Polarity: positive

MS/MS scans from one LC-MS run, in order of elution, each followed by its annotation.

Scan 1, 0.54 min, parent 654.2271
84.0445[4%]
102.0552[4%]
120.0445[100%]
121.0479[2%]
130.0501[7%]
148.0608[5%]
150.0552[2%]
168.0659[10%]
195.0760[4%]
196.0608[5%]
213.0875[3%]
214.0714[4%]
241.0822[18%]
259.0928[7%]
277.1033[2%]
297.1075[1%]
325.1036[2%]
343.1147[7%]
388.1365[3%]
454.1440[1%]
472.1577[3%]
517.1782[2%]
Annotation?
The ion is C27H36N5O14+. Likely class: Carboxylic acids and derivatives. (p = 0.95)

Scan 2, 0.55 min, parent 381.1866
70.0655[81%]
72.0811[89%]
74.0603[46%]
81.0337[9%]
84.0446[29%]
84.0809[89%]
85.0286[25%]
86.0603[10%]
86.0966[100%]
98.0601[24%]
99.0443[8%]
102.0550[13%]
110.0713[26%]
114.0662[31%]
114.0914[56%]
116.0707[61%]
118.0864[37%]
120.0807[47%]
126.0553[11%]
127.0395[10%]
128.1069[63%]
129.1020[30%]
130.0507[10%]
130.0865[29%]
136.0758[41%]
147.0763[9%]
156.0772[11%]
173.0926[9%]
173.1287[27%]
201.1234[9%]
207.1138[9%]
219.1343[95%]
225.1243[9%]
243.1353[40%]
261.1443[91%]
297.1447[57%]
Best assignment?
Ion C15H29N2O9+, likely [M+H]+ of C15H28N2O9; structure open. (p = 0.92)

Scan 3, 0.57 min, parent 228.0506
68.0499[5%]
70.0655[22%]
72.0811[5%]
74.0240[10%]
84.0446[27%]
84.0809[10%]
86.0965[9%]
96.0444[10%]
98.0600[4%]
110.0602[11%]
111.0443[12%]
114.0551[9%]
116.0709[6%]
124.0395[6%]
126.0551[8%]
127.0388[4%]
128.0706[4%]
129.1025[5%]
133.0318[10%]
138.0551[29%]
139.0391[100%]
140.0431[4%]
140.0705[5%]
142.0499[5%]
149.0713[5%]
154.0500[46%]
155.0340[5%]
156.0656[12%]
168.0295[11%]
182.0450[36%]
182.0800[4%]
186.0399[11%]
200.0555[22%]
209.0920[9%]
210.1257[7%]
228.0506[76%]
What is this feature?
Ion C9H10NO6+, likely [M+H]+ of C9H9NO6; structure open. (p = 0.74)

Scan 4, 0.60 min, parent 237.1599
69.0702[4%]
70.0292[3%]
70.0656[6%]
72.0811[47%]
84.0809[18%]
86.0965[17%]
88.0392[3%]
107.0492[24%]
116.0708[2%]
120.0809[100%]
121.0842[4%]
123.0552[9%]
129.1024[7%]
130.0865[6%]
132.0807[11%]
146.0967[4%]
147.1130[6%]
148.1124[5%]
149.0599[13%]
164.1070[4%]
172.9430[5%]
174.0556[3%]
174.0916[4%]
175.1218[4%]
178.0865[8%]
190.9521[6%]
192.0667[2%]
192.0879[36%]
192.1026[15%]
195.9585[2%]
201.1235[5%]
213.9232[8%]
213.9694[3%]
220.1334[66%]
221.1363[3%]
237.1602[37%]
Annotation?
The ion is C13H21N2O2+. (p = 0.99)

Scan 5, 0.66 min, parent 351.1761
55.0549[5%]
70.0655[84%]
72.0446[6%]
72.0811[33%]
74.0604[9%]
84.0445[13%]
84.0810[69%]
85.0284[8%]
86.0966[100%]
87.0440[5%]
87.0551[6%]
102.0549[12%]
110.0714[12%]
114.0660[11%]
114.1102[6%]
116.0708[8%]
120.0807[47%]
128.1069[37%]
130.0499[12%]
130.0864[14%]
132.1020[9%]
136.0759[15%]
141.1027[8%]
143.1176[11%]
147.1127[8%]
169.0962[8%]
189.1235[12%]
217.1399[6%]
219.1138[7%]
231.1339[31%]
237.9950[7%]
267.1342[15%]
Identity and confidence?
Ion C14H27N2O8+, likely [M+H]+ of C14H26N2O8; structure open. Likely class: Carboxylic acids and derivatives. (p = 0.93)

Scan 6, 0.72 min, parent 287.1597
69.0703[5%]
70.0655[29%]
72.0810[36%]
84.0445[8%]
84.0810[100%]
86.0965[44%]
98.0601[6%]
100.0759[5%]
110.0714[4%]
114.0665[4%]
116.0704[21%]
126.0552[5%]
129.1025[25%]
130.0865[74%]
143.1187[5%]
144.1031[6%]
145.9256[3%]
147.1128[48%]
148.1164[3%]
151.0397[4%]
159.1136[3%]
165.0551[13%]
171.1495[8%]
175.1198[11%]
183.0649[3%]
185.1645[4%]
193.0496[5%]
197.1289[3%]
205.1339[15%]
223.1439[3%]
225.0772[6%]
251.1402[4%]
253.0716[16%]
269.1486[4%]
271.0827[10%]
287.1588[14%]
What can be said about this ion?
Ion C13H23N2O5+, likely [M+H]+ of C13H22N2O5; structure open. Likely class: Carboxylic acids and derivatives. (p = 0.73)

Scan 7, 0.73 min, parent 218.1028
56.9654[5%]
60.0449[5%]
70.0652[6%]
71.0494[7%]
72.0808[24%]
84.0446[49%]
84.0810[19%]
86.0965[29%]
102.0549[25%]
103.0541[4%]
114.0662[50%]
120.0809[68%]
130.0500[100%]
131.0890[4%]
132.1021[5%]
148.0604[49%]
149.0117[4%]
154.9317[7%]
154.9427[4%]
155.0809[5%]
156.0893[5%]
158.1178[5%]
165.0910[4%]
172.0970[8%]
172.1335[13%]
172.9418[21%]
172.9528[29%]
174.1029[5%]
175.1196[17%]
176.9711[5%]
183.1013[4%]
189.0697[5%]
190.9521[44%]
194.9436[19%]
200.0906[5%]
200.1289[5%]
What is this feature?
Ion C9H16NO5+, likely [M+H]+ of C9H15NO5; structure open. Likely class: Carboxylic acids and derivatives. (p = 0.99).
Possible structures for C9H15NO5 [M+H]+ (probability): 2-(butanoylamino)pentanedioic acid, CCCC(=O)NC(CCC(=O)O)C(=O)O, p=0.18 | other, p=0.82

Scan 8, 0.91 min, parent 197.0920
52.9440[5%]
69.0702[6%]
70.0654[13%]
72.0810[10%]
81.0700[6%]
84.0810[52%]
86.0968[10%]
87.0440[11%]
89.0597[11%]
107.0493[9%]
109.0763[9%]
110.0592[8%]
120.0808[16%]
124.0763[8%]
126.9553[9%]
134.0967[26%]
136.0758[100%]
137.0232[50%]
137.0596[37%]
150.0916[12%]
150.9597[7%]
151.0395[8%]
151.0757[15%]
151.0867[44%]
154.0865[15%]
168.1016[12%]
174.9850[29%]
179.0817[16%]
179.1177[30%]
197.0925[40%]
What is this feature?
The ion is C9H13N2O3+. (p = 1.00)

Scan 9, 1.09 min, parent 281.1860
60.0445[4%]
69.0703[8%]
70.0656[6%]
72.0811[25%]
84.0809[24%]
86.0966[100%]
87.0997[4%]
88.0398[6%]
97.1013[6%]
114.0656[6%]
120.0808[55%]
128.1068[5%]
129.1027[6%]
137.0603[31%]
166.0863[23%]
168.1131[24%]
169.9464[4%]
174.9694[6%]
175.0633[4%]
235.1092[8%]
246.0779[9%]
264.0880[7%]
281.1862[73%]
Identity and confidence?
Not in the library, but it fragments like H-Leu-Phe-OH (CC(C)CC(N)C(=O)NC(Cc1ccccc1)C(=O)O) offset by +2.0157 = +H2. Ion C15H25N2O3+, neutral C15H24N2O3. Treat the relationship as a lead only.

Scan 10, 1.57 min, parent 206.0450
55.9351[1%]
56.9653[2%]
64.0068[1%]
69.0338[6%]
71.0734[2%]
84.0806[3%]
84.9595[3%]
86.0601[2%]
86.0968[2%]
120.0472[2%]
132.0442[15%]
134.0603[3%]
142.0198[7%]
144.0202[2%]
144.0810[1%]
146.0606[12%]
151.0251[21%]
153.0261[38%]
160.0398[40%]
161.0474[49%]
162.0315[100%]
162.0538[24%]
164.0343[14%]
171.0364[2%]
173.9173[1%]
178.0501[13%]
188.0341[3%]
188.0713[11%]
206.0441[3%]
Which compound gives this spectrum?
Ion C10H8NO4+, likely [M+H]+ of C10H7NO4; structure open. (p = 0.85)

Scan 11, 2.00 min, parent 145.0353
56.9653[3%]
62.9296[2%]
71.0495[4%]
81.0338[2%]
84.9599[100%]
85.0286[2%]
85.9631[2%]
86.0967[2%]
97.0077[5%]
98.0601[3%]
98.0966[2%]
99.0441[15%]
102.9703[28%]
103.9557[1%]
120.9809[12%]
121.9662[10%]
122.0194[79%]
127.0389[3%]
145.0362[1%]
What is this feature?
No annotation.

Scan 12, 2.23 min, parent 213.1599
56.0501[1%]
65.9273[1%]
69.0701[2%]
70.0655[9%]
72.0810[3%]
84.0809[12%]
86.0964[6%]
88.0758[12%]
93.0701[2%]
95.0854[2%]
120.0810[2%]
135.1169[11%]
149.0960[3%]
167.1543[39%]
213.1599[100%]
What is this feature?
The ion is C11H21N2O2+. Likely class: Carboxylic acids and derivatives. (p = 0.99)

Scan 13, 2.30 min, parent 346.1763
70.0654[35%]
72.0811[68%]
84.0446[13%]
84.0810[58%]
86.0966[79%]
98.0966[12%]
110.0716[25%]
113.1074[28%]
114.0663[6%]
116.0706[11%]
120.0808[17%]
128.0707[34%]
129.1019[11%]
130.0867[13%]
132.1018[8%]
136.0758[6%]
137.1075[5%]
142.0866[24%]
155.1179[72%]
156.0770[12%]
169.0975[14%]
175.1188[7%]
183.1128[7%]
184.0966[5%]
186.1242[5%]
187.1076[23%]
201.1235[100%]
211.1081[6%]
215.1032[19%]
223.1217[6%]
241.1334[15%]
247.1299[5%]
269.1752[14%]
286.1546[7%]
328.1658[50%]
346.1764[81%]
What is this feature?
Tentative composition C18H24N3O4+. (p = 0.70).
Possible structures for C18H23N3O4 [M+H]+ (probability): CC(=O)NC(CCCCNCC(=O)c1c[nH]c2ccccc12)C(=O)O (in silico), p=0.16 | other, p=0.84

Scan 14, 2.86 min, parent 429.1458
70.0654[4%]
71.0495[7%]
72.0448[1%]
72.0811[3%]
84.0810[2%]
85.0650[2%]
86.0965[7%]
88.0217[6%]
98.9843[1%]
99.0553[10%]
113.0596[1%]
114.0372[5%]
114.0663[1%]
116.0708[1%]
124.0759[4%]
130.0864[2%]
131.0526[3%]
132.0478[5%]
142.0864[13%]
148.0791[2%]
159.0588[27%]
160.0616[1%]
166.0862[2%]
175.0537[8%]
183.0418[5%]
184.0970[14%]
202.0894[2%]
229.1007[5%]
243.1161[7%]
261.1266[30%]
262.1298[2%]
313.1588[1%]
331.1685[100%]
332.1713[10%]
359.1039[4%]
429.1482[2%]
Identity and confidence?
Ion C15H30N2O8PS+, likely [M+H]+ of C15H29N2O8PS; structure open. Likely class: Carboxylic acids and derivatives. (p = 0.97).
Possible structures for C15H29N2O8PS [M+H]+ (probability): butanoyl-4'-phosphopantetheine, CCCC(=O)SCCNC(=O)CCNC(=O)C(O)C(C)(C)COP(=O)(O)O, p=0.48 | other, p=0.52

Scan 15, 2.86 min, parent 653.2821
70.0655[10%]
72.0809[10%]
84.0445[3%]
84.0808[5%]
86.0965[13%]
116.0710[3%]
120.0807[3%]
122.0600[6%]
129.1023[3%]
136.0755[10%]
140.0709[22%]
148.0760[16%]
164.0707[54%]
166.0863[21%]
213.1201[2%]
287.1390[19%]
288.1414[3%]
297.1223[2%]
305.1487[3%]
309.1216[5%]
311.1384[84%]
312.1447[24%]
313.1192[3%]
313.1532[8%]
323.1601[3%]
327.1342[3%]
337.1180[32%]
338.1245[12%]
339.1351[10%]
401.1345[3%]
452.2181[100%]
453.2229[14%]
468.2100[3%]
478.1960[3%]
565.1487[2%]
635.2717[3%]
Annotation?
Level 4: C36H39F3N2O6 | [M+H]+.

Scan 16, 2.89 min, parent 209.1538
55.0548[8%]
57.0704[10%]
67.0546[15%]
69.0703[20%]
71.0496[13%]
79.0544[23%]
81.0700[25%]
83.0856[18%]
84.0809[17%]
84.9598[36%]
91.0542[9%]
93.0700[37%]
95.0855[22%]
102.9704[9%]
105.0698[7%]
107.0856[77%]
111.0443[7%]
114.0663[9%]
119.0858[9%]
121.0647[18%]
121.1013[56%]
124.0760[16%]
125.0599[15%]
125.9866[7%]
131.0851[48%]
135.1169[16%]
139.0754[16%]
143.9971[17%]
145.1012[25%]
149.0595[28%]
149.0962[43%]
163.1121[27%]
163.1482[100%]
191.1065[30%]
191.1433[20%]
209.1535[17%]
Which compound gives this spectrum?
Level 4: C13H21O2+.

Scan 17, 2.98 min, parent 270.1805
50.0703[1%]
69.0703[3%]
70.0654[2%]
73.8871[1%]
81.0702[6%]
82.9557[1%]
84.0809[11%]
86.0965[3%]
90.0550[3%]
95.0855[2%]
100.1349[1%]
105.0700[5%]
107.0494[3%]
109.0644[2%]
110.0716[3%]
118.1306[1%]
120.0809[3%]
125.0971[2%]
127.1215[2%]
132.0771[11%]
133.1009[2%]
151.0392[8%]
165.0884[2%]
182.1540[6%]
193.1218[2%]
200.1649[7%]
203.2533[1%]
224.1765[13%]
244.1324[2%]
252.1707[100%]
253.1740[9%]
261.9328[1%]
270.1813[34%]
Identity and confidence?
Ion C13H24N3O3+, likely [M+H]+ of C13H23N3O3; structure open. (p = 0.84)

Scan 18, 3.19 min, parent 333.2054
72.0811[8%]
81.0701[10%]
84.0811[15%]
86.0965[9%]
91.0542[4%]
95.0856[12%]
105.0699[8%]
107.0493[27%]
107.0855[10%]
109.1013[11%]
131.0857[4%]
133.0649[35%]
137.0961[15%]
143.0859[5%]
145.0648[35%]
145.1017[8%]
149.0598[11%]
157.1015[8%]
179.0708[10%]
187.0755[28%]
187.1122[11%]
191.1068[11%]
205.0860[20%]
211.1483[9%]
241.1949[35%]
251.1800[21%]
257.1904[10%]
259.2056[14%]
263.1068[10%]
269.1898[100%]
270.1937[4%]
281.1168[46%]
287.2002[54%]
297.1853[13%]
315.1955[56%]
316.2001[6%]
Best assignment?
Formula only (level 4): ion C20H29O4+; adduct uncertain.
